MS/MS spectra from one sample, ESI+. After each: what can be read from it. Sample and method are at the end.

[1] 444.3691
> 10 %: 85.0286 [C4H5O2+], 444.3687 [C25H50NO5+ precursor], 60.0813 [C3H10N+]
≤ 10 %: 165.0913 [C10H13O2+], 145.0498 [C6H9O4+], 86.0319, 144.1022 [C7H14NO2+], 103.0391
-> [M+H]+ of CAR 18:0;O, C25H49NO5 (rule-based lipid annotation). It comes off at 317 s.

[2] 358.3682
> 10 %: 358.3683 [C22H48NO2+ precursor]
≤ 10 %: 88.0758, 106.0865, 74.0603, 340.3581 [C22H46NO+], 70.0655, 57.0704 [C4H9+], 109.1013 [C8H13+], 69.0702 [C5H9+], 90.9768, 269.1793, 95.0857 [C7H11+], 163.0758, 102.0916, 219.0831, 123.9267, 162.1564, 71.0858 [C5H11+], 81.0702 [C6H9+], 329.6653, 161.0974, 152.0025
-> The ion is C22H48NO2+. Estimated probability 1.00. It comes off at 332 s.

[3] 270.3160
> 10 %: 270.3159 [C18H40N+ precursor], 57.0704 [C4H9+], 71.0859 [C5H11+], 95.0856, 85.1016 [C6H13+], 254.2849 [C17H36N+], 109.1015
≤ 10 %: 81.0703, 123.1177, 69.0704 [C5H9+], 107.0861, 121.1019, 254.2484, 91.8887, 97.1015 [C7H13+], 217.1949, 167.8532, 69.9507, 168.9975
-> The ion is C18H40N+. Estimated probability 0.98. It comes off at 337 s.

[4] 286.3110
> 10 %: 268.3002 [C18H38N+], 286.3108 [C18H40NO+ precursor], 270.2794 [C17H36NO+], 269.3031, 60.0449 [C2H6NO+], 83.0856 [C6H11+]
≤ 10 %: 57.0704 [C4H9+], 69.0703 [C5H9+], 95.0857 [C7H11+], 97.1013 [C7H13+], 74.0603 [C3H8NO+], 81.0701 [C6H9+], 55.0548 [C4H7+], 111.1170 [C8H15+], 62.0606 [C2H8NO+], 109.1014 [C8H13+], 107.0858, 240.2687 [C16H34N+], 91.8890, 67.0546, 135.1172, 71.0859
-> C18H40NO+; most likely C18H39NO as [M+H]+. No structure assigned. Estimated probability 0.82. It comes off at 305 s.

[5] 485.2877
> 10 %: 313.2740 [C19H37O3+], 314.2775, 155.0107 [C3H8O5P+], 71.0859, 57.0704
≤ 10 %: 95.0856, 81.0701, 85.1014, 109.1014 [C8H13+], 83.0856, 98.9843, 97.1014, 173.0213 [C3H10O6P+], 57.0340, 67.0546, 69.0703, 449.2665 [C22H42O7P+], 123.1172, 55.0548
-> Tentative: LPG 16:0 (C22H45O9P, [M+H]+). (lysophosphatidylglycerol). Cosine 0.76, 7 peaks. It comes off at 345 s.

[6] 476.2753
> 10 %: 433.2330 [C19H39NaO7P+], 313.2740 [C19H37O3+], 415.2226 [C19H37NaO6P+], 434.2361, 120.9665, 195.0038 [C3H9NaO6P+], 314.2767, 476.2750 [C21H44NNaO7P+ precursor]
≤ 10 %: 71.0859 [C5H11+], 57.0704 [C4H9+], 81.0701 [C6H9+], 69.0703 [C5H9+], 109.1013 [C8H13+], 165.0911, 95.0857 [C7H11+], 145.9981 [C2H6NNaO3P+], 90.9768, 416.2271, 176.9929 [C3H7NaO5P+], 353.2661 [C19H38NaO4+], 89.0599, 107.0858
-> C21H44NO7P, [M+Na]+: LPE 16:0 or an isomer (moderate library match). Class: lysophosphatidylethanolamine. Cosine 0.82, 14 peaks. It comes off at 313 s.

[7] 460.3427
> 10 %: 151.0756 [C9H11O2+], 191.1071 [C12H15O2+], 165.0912 [C10H13O2+], 119.0857 [C9H11+], 95.0856 [C7H11+], 109.1014 [C8H13+], 159.1168 [C12H15+], 201.1642 [C15H21+], 81.0703 [C6H9+], 107.0859 [C8H11+], 152.0791, 205.1232 [C13H17O2+], 145.1017 [C11H13+]
≤ 10 %: 93.0701 [C7H9+], 57.0704 [C4H9+], 69.0704 [C5H9+], 123.1172 [C9H15+], 149.1330 [C11H17+], 407.2955 [C28H39O2+], 133.1017 [C10H13+], 161.1328 [C12H17+], 58.0658
-> The ion is C28H46NO4+. Class: Prenol lipids. Estimated probability 1.00. It comes off at 329 s.

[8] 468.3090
> 10 %: 327.2896 [C20H39O3+], 155.0106 [C3H8O5P+], 328.2926, 98.9845 [H4O4P+], 85.0287 [C4H5O2+], 62.0606 [C2H8NO+], 81.0702 [C6H9+], 95.0858 [C7H11+], 296.2955 [C19H38NO+], 91.8891, 109.1014 [C8H13+]
≤ 10 %: 57.0705 [C4H9+], 83.0857 [C6H11+], 71.0858 [C5H11+], 67.0547 [C5H7+], 98.0947, 100.0875, 93.0702 [C7H9+], 98.9816, 455.4499, 57.8981, 103.9522
-> LPE 17:0, C22H46NO7P, [M+H]+; lysophosphatidylethanolamine by its class-specific fragments. It comes off at 326 s.

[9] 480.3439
> 10 %: 104.1071 [C5H14NO+], 86.0966 [C5H12N+], 184.0739 [C5H15NO4P+], 125.0002 [C2H6O4P+], 165.0913 [C10H13O2+], 480.3448 [C24H51NO6P+ precursor]
≤ 10 %: 240.1001 [C8H19NO5P+], 181.0267 [C5H10O5P+], 95.0857 [C7H11+], 91.8900, 81.0702 [C6H9+], 155.0107 [C3H8O5P+], 310.2735, 91.8873, 166.0950, 121.1011, 69.0702, 111.1171, 264.2686, 232.2933, 317.3697, 57.0704
-> C24H51NO6P+; most likely C24H50NO6P as [M+H]+. No structure assigned. Class: Glycerophospholipids. Estimated probability 0.91. It comes off at 327 s.

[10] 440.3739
> 10 %: 85.0286 [C4H5O2+], 440.3737 [C26H50NO4+ precursor], 95.0857 [C7H11+], 109.1014 [C8H13+], 90.9767, 299.2584 [C18H35O3+], 84.0809 [C5H10N+]
≤ 10 %: 60.0813 [C3H10N+], 165.0913 [C10H13O2+], 81.0701 [C6H9+], 69.0703 [C5H9+], 135.1172 [C10H15+], 57.0704 [C4H9+], 121.1016 [C9H13+], 381.2999 [C23H41O4+], 83.0857 [C6H11+], 123.1171 [C9H15+], 93.0700 [C7H9+], 107.0858 [C8H11+], 97.1014 [C7H13+], 91.8898, 98.9842
-> Lipid: CAR 19:1 (C26H49NO4, [M+H]+). It comes off at 341 s.

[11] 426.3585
> 10 %: 85.0286 [C4H5O2+], 426.3583 [C25H48NO4+ precursor], 165.0913 [C10H13O2+], 60.0813 [C3H10N+]
≤ 10 %: 81.0700 [C6H9+], 95.0857 [C7H11+], 322.3111 [C21H40NO+], 69.0703 [C5H9+], 109.1014 [C8H13+], 121.1015 [C9H13+], 86.0320, 107.0856 [C8H11+], 151.0757 [C9H11O2+], 135.1172 [C10H15+], 83.0857 [C6H11+], 91.8895, 149.0965, 133.1018, 367.2852, 149.1328, 97.0649, 191.1071
-> [M+H]+ of CAR 18:1, C25H47NO4 (rule-based lipid annotation). It comes off at 327 s.

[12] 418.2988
> 10 %: 120.0117 [C3H6NO2S+], 89.0057 [C3H5OS+], 132.0482 [C5H10NOS+], 178.0538 [C6H12NO3S+], 122.0273 [C3H8NO2S+], 161.0267 [C6H9O3S+], 179.0377 [C6H11O4S+]
≤ 10 %: 74.0062 [C2H4NS+], 88.0395 [C3H6NO2+], 160.0429 [C6H10NO2S+], 107.0163 [C3H7O2S+], 129.0550 [C6H9O3+], 418.2997 [C22H44NO4S+ precursor], 201.1127 [C10H17O4+], 114.0375 [C5H8NS+], 105.0007 [C3H5O2S+], 111.0443, 121.0148, 109.1014, 95.0857, 57.0704, 55.0547
-> Formula only (level 4): C22H43NO4S, [M+H]+. It comes off at 341 s.

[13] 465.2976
> 10 %: 465.2976 [C28H42NaO4+ precursor], 75.0445 [C3H7O2+], 155.0109, 57.0341 [C3H5O+]
≤ 10 %: 315.2301 [C19H32NaO2+], 83.0859 [C6H11+], 69.0704 [C5H9+], 109.1015 [C8H13+], 85.0287 [C4H5O2+], 193.0352, 366.1176, 91.8883, 95.0859 [C7H11+], 297.0219, 97.1015 [C7H13+], 67.0548 [C5H7+], 107.0859 [C8H11+], 194.9364, 98.9844, 202.1043, 148.8247, 64.9778
-> C28H42NaO4+; most likely C28H42O4 as [M+Na]+. No structure assigned. Class: Prenol lipids. Another ion of the same compound would help confirm this. Estimated probability 0.92. It comes off at 328 s.

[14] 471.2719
> 10 %: 299.2584 [C18H35O3+], 300.2616, 95.0857 [C7H11+], 57.0704 [C4H9+], 81.0702 [C6H9+], 155.0105 [C3H8O5P+]
≤ 10 %: 109.1014 [C8H13+], 98.9843 [H4O4P+], 71.0858 [C5H11+], 69.0702 [C5H9+], 85.1013 [C6H13+], 83.0857, 67.0546, 301.2654, 97.1013, 57.0340, 90.9767, 85.0288, 200.9527, 55.0548, 123.1169, 426.9167
-> Lipid LPG 15:0 (C21H43O9P, [M+H]+); chains and positions are not fixed. Estimated probability 0.92. It comes off at 317 s.

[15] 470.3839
> 10 %: 299.2584 [C18H35O3+], 85.0286 [C4H5O2+], 470.3841 [C27H52NO5+ precursor], 300.2616, 57.0704 [C4H9+], 155.0106
≤ 10 %: 95.0856 [C7H11+], 71.0859 [C5H11+], 60.0813 [C3H10N+], 98.9843, 81.0702 [C6H9+], 85.1014 [C6H13+], 83.0856 [C6H11+], 109.1014 [C8H13+], 144.1023 [C7H14NO2+], 69.0703 [C5H9+], 91.8884, 57.0340 [C3H5O+], 145.0499, 97.1012, 67.0546, 107.0857
-> acylcarnitine; CAR 20:1;O; C27H51NO5; [M+H]+. It comes off at 323 s.

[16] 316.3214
> 10 %: 74.0604 [C3H8NO+], 316.3213 [C19H42NO2+ precursor]
≤ 10 %: 57.0704 [C4H9+], 71.0859 [C5H11+], 85.1014 [C6H13+], 75.0636, 298.3111, 92.0706, 95.0856
-> C19H42NO2+; most likely C19H41NO2 as [M+H]+. No structure assigned. Estimated probability 0.97. It comes off at 341 s.

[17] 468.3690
> 10 %: 415.3211 [C27H43O3+], 416.3250, 243.2113 [C18H27+], 101.0599 [C5H9O2+], 163.1484 [C12H19+], 81.0702 [C6H9+]
≤ 10 %: 135.1172 [C10H15+], 297.2423, 109.1014 [C8H13+], 95.0857 [C7H11+], 215.1798 [C16H23+], 229.1955 [C17H25+], 147.1171 [C11H15+], 149.1330 [C11H17+], 175.1489 [C13H19+], 161.1328 [C12H17+], 85.0286, 417.3287, 121.1016 [C9H13+], 91.8884, 415.2932, 93.0701 [C7H9+]
-> Level 3: related to the [M+NH4]+ ion of ChenoDeoxyCholic acid, CC(CCC(=O)O)C1CCC2C3C(O)CC4CC(O)CCC4(C)C3CCC12C, with +C3H6O (+58.0419 Da). (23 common, 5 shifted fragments) That gives C27H46O5 ([M+NH4]+). The scaffold is a hypothesis. It comes off at 312 s.

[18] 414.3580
> 10 %: 85.0285 [C4H5O2+], 414.3580 [C24H48NO4+ precursor], 60.0812 [C3H10N+]
≤ 10 %: 86.0319, 119.0856 [C9H11+], 355.2847 [C21H39O4+], 109.1013, 90.9767, 81.0701, 95.0855, 135.1170, 57.0703, 397.3109, 71.0859, 85.1012
-> [M+H]+ of CAR 17:0, C24H47NO4 (rule-based lipid annotation). It comes off at 328 s.

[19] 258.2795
> 10 %: 240.2686 [C16H34N+], 258.2796 [C16H36NO+ precursor], 69.0702 [C5H9+], 83.0857 [C6H11+], 97.1013 [C7H13+], 81.0702 [C6H9+], 241.2727, 91.8894, 135.1169
≤ 10 %: 204.1388, 241.1437, 57.0704 [C4H9+], 109.1014 [C8H13+], 231.2073, 58.0657 [C3H8N+], 107.0859, 95.0854 [C7H11+], 104.1073 [C5H14NO+], 237.9948, 234.2154, 177.0467, 71.0491 [C4H7O+]
-> C16H36NO+; most likely C16H35NO as [M+H]+. No structure assigned. Estimated probability 0.92. It comes off at 322 s.
Candidates for C16H35NO [M+H]+, with the chance of each: 1-aminohexadecan-2-ol, CCCCCCCCCCCCCCC(O)CN: 0.22; CCCCCCCCCCCCC(O)CCCN (in silico): 0.03; other: 0.75

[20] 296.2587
> 10 %: 278.2480 [C18H32NO+], 95.0856 [C7H11+], 81.0701 [C6H9+], 109.1014 [C8H13+], 279.2331 [C18H31O2+], 67.0547 [C5H7+], 279.2505, 69.0703 [C5H9+], 110.0604 [C6H8NO+], 123.1170 [C9H15+]
≤ 10 %: 121.1016 [C9H13+], 83.0858 [C6H11+], 250.2534 [C17H32N+], 147.1173 [C11H15+], 135.1172 [C10H15+], 93.0701 [C7H9+], 97.1013 [C7H13+], 99.0807 [C6H11O+], 296.2590 [C18H34NO2+ precursor], 85.0649 [C5H9O+], 107.0857 [C8H11+], 149.1327 [C11H17+]
-> The ion is C18H34NO2+. Estimated probability 1.00. It comes off at 345 s.

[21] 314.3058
> 10 %: 74.0604 [C3H8NO+], 314.3059 [C19H40NO2+ precursor], 298.3106, 60.0449 [C2H6NO+], 296.2950 [C19H38NO+], 83.0857 [C6H11+], 69.0703 [C5H9+], 97.1014 [C7H13+], 95.0856 [C7H11+], 57.0704 [C4H9+], 81.0702 [C6H9+]
≤ 10 %: 67.0547 [C5H7+], 92.0707 [C3H10NO2+], 270.2797 [C17H36NO+], 109.1015 [C8H13+], 55.0548 [C4H7+], 135.0446, 71.0859 [C5H11+], 268.3004 [C18H38N+], 56.0501 [C3H6N+], 86.0966 [C5H12N+], 123.1172 [C9H15+]
-> The ion is C19H40NO2+. Estimated probability 0.99. It comes off at 309 s.

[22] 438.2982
> 10 %: 266.2846 [C18H36N+], 284.2950 [C18H38NO+], 420.2869 [C21H43NO5P+], 438.2987 [C21H45NO6P+ precursor], 267.2881, 84.0811 [C5H10N+], 299.2589, 285.2988, 95.0855 [C7H11+]
≤ 10 %: 85.0286, 155.0106 [C3H8O5P+], 421.2913, 81.0702 [C6H9+], 364.2617 [C18H39NO4P+], 67.0547, 69.0703, 93.0701, 89.0598, 109.1015, 135.1172, 71.0859, 90.9768
-> [M+H]+ of C21H44NO6P. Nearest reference: LPE O-16:1; the fit is partial. (ether lysophosphatidylethanolamine). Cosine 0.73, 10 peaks. It comes off at 324 s.

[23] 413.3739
> 10 %: 84.0809 [C5H10N+], 413.3739 [C24H49N2O3+ precursor], 85.0285, 130.0866 [C6H12NO2+]
≤ 10 %: 147.1130 [C6H15N2O2+], 350.3424, 85.0843, 129.1025 [C6H13N2O+]
-> Level 2: Lys-C18:0 | C24H48N2O3 | [M+H]+ | CCCCCCCCCCCCCCCCCC(=O)NC(CCCCN)C(=O)O Branching and double-bond position are not determined by this spectrum. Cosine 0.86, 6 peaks. It comes off at 331 s.

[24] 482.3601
> 10 %: 104.1071 [C5H14NO+], 86.0966 [C5H12N+], 184.0738 [C5H15NO4P+]
≤ 10 %: 125.0004 [C2H6O4P+], 310.2748, 482.3600 [C24H53NO6P+ precursor], 105.1104, 60.0813 [C3H10N+], 155.0107, 88.0395, 264.2690, 81.0701, 90.9768, 213.9061, 95.0854, 83.0859
-> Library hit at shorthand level: LPC O-16:0 | C24H52NO6P | [M+H]+. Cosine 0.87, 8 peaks. It comes off at 326 s.

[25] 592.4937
> 10 %: 279.2322 [C18H31O2+], 81.0701 [C6H9+], 95.0856 [C7H11+], 67.0546 [C5H7+], 109.1014 [C8H13+], 123.1171 [C9H15+], 280.2356, 137.1329 [C10H17+], 69.0702 [C5H9+], 97.1014 [C7H13+], 83.0857 [C6H11+], 133.1015 [C10H13+], 93.0701 [C7H9+], 209.1539 [C13H21O2+], 149.1326 [C11H17+], 151.1483 [C11H19+], 173.1328 [C13H17+], 107.0856 [C8H11+], 243.2110 [C18H27+], 125.0964 [C8H13O+], 91.8884, 223.1694 [C14H23O2+]
-> C36H66NO5+; most likely C36H62O5 as [M+NH4]+. No structure assigned. Estimated probability 0.87. It comes off at 328 s.

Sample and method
Source: Homo sapiens
Mass spectrometer: Q Exactive
Preparation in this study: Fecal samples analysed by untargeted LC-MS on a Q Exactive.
Clinical group: inflammatory bowel disease
Material: feces
Dataset: IBD Stool Samples Metabolomics
Accession: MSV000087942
